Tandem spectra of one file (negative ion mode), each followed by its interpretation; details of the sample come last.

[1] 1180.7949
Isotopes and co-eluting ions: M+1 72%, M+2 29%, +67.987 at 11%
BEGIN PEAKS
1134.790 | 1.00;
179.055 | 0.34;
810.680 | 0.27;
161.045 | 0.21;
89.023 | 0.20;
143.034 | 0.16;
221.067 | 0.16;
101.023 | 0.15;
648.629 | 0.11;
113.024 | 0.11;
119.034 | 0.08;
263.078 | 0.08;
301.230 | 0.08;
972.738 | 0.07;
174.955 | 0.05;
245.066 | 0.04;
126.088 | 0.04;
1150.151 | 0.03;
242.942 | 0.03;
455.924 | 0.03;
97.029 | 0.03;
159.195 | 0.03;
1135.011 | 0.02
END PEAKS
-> Composition C61H114NO20-; not identified further. Class: Sphingolipids. Retention 761 s. CE 25.

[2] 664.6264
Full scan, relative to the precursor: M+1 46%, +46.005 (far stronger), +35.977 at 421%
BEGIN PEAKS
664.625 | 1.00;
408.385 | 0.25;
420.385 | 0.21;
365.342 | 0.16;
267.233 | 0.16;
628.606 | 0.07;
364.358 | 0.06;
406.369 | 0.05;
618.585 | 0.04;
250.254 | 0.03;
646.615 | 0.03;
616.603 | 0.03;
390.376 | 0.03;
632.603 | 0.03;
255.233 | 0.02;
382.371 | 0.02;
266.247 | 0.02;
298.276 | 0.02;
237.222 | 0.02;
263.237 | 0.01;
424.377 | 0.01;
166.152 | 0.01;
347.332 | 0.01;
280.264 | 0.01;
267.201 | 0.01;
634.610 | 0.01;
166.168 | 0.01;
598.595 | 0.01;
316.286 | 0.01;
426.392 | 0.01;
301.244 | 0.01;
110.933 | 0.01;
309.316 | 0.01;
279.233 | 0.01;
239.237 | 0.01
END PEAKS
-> Composition C42H82NO4-; not identified further. Class: Sphingolipids. Retention 763 s. CE 25.

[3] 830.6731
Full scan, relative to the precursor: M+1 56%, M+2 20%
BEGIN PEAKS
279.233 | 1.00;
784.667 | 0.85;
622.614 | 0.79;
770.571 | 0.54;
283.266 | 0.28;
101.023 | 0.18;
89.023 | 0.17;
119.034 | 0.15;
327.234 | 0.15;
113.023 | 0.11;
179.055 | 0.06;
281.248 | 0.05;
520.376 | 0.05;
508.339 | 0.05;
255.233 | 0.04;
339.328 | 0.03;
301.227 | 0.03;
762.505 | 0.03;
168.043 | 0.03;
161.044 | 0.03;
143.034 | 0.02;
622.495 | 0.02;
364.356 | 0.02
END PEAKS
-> Composition C47H92NO10-; not identified further. Class: Sphingolipids. Retention 764 s. CE 25.

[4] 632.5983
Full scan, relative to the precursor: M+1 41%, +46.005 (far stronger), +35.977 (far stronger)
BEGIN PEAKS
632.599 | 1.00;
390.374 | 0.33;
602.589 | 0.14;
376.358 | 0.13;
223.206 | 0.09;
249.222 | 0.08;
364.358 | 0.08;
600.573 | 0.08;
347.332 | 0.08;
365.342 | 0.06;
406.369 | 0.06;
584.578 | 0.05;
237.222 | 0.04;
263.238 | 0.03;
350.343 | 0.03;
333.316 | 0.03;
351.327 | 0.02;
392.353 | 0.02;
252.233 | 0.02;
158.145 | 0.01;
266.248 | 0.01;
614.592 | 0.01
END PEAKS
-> Composition C41H78NO3-; not identified further. Class: Sphingolipids. Retention 764 s. CE 25.

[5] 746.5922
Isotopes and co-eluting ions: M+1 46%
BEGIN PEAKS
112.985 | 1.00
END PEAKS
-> Composition C43H81NNaO7-; not identified further. Another ion of the same compound would help confirm this. Retention 765 s. CE 25.

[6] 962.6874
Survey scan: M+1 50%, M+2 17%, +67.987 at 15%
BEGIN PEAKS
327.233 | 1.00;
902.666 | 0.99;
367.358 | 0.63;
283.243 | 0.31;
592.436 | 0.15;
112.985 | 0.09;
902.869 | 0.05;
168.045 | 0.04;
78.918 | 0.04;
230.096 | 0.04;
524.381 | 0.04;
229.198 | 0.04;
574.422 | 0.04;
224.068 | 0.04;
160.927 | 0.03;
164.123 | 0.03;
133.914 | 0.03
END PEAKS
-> [M+HCOO]- of PC 22:6_24:0, C54H96NO8P (rule-based lipid annotation). Retention 766 s. CE 25.

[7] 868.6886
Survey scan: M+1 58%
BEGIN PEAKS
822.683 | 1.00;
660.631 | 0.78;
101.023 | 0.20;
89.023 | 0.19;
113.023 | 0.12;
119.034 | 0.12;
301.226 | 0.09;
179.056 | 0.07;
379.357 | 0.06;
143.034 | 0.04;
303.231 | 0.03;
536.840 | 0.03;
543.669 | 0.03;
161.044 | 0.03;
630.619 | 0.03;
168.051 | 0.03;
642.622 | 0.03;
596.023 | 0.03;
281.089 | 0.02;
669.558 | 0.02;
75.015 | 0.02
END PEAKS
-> Composition C50H94NO10-; not identified further. Retention 768 s. CE 25.

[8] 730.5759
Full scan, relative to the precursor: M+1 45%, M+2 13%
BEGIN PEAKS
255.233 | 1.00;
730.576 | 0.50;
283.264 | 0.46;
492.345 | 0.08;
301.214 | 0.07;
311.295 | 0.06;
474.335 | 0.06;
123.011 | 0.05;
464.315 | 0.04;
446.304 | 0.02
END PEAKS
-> Composition C41H81NO7P-; not identified further. Class: Glycerophospholipids. Retention 768 s. CE 25.

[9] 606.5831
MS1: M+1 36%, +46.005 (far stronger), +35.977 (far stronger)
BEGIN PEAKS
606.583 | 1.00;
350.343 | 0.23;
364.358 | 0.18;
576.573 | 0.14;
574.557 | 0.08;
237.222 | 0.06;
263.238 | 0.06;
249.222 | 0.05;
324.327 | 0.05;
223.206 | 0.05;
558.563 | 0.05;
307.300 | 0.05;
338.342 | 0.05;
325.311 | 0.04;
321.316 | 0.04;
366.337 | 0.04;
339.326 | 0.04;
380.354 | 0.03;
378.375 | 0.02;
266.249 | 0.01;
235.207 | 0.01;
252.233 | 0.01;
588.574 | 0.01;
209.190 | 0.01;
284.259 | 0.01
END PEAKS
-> Composition C39H76NO3-; not identified further. Class: Sphingolipids. Retention 770 s. CE 25.

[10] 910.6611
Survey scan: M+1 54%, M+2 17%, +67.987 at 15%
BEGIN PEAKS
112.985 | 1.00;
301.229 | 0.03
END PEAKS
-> Composition C49H93NNaO12-; not identified further. Another ion of the same compound would help confirm this. Retention 771 s. CE 25.

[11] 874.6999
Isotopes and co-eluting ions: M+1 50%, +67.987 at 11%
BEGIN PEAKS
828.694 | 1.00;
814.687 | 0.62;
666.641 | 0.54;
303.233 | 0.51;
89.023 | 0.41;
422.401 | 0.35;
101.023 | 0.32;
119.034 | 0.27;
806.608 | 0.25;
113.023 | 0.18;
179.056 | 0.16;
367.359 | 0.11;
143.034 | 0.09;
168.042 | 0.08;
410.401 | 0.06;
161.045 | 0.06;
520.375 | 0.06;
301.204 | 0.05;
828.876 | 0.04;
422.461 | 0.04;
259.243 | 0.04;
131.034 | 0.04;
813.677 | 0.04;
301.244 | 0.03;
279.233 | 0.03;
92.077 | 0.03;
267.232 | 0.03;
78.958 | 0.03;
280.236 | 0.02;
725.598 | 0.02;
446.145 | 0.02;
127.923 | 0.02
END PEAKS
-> Composition C49H96NO11-; not identified further. Retention 771 s. CE 25.

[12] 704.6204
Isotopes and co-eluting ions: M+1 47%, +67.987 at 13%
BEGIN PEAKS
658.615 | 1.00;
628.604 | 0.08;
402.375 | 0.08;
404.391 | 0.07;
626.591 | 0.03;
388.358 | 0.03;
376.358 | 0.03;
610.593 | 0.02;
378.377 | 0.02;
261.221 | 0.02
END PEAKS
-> Composition C44H82NO5-; not identified further. Class: Sphingolipids. Retention 772 s. CE 25.

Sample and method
Species: Mus musculus
Instrument: Thermo Q Exactive Plus Orbitrap
Method: negative mode, reversed phase C18
Genotype: wild type
Treatment: 24 h fasting then N-acetylcysteine
Material: liver
Time: 3 h NAC
Sample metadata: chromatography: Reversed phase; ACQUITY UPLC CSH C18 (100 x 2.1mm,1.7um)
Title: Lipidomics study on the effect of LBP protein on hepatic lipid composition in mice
